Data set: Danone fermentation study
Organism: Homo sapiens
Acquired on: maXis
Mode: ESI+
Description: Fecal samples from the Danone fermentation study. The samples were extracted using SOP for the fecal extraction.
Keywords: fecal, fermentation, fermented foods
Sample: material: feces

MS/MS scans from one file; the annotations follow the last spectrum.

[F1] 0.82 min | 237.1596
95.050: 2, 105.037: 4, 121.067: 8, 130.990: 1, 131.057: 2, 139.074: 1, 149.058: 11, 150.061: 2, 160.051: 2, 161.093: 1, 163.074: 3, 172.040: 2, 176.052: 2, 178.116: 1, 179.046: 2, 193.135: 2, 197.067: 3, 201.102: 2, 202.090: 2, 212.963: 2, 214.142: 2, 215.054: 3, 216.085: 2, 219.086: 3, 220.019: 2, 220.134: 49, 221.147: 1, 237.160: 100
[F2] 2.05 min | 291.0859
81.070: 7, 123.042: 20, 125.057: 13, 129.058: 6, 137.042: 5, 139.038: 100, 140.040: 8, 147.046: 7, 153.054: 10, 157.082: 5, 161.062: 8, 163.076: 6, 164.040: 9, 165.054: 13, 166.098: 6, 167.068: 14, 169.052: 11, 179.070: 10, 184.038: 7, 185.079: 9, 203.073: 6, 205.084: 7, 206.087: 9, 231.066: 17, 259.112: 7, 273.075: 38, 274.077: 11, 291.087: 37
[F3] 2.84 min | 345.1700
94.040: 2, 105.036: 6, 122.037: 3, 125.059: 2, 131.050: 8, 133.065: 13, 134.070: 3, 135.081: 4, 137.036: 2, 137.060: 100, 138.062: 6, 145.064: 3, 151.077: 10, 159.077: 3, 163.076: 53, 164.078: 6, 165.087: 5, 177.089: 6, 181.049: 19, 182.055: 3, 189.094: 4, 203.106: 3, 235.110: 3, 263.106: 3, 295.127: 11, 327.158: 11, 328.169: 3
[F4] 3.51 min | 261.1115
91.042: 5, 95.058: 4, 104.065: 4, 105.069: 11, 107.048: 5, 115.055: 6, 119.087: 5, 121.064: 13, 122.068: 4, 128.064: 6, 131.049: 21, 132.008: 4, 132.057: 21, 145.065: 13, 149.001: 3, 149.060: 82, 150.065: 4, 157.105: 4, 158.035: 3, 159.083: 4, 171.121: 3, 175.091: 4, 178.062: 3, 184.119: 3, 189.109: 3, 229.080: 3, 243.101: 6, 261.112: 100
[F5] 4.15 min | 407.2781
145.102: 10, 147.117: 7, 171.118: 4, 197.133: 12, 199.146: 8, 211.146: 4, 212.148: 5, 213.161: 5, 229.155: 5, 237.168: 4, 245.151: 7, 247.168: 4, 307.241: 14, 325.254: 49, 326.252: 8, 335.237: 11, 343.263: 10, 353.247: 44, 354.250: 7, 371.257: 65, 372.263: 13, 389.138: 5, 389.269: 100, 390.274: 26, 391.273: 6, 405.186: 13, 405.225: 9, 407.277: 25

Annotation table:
F1 (237.1596): Ion formula C13H21N2O2+; adduct and structure open.
Annotated peaks: 237.160: C13H21N2O2+ (precursor); 220.134: C13H18NO2+
F2 (291.0859): Ion formula C15H15O6+; adduct and structure open.
Ranked candidates for C15H14O6 [M+H]+: 10% epicatechin, Oc1cc(O)c2c(c1)OC(c1ccc(O)c(O)c1)C(O)C2; 5% O=C1C=CC(C2Oc3cc(O)cc(O)c3CC2O)CC1=O; 5% 3`,4,4`,5,7-Pentahydroxyflavan, Oc1cc(O)c2c(c1)OC(c1ccc(O)c(O)c1)CC2O; 4% 2-(3,4-dihydroxyphenyl)-3,4-dihydro-2H-chromene-3,6,8-triol, Oc1cc(O)c2c(c1)CC(O)C(c1ccc(O)c(O)c1)O2; 76% other
Annotated peaks: 291.087: C15H15O6+ (precursor); 273.075: C15H13O5+; 231.066: C13H11O4+; 179.070: C10H11O3+; 165.054: C9H9O3+; 153.054: C8H9O3+; 139.038: C7H7O3+; 81.070: C6H9+
F3 (345.1700): Ion formula C20H25O5+; adduct and structure open. Class: Dibenzylbutane lignans.
Annotated peaks: 327.158: C20H23O4+; 181.049: C9H9O4+; 163.076: C10H11O2+; 137.060: C8H9O2+; 133.065: C9H9O+; 131.050: C9H7O+
F4 (261.1115): Ion formula C15H17O4+; adduct and structure open.
Annotated peaks: 261.112: C15H17O4+ (precursor); 243.101: C15H15O3+; 149.060: C9H9O2+; 145.065: C10H9O+; 132.057: C9H8O+•; 131.049: C9H7O+; 121.064: C8H9O+; 115.055: C9H7+
F5 (407.2781): Ion formula C24H39O5+; adduct and structure open. Class: Steroids and steroid derivatives.
Annotated peaks: 407.277: C24H39O5+ (precursor); 389.269: C24H37O4+; 371.257: C24H35O3+; 353.247: C24H33O2+; 343.263: C23H35O2+; 335.237: C24H31O+; 325.254: C23H33O+; 307.241: C23H31+; 247.168: C16H23O2+; 197.133: C15H17+; 171.118: C13H15+; 147.117: C11H15+
